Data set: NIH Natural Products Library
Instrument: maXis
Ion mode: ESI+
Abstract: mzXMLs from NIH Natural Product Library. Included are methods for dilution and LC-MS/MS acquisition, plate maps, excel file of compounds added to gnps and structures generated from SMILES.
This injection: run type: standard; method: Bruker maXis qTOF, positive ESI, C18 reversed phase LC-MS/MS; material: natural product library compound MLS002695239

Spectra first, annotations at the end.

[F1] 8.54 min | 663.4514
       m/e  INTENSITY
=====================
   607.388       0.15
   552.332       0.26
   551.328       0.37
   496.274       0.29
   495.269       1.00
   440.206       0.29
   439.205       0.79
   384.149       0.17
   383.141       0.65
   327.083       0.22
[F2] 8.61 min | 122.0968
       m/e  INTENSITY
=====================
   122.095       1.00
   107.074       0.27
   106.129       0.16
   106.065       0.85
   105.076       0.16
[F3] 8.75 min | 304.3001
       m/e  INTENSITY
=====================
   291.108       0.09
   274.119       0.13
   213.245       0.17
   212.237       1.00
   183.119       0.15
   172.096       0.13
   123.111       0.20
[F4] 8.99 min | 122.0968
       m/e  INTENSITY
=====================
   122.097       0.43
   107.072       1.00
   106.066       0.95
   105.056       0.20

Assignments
F1 (663.4514): Tentative: Tris(2,4-di-tert-butylphenyl)phosphate (C42H63O4P, [M+H]+), CC(C)(C)c1ccc(OP(=O)(Oc2ccc(C(C)(C)C)cc2C(C)(C)C)Oc2ccc(C(C)(C)C)cc2C(C)(C)C)c(C(C)(C)C)c1, or a close isomer.
Annotated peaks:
- 383.141 C22H24O4P+
- 439.205 C26H32O4P+
- 495.269 C30H40O4P+
- 551.328 C34H48O4P+
- 607.388 C38H56O4P+
F2 (122.0968): Ion C8H12N+, likely [M+H]+ of C8H11N; structure open.
Chance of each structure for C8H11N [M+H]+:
- N,N-Dimethylaniline, CN(C)c1ccccc1 0.21
- something else 0.79
Annotated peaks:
- 106.065 C7H8N+
- 122.095 C8H12N+ precursor
F3 (304.3001): Ion formula C21H38N+; adduct and structure open. Class: Benzene and substituted derivatives.
Annotated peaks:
- 212.237 C14H30N+
F4 (122.0968): Ion C8H12N+, likely [M+H]+ of C8H11N; structure open.
Chance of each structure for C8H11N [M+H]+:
- N,N-Dimethylaniline, CN(C)c1ccccc1 0.36
- 2,4,6-Trimethylpyridine, Cc1cc(C)nc(C)c1 0.11
- something else 0.53
Annotated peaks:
- 106.066 C7H8N+
- 122.097 C8H12N+ precursor
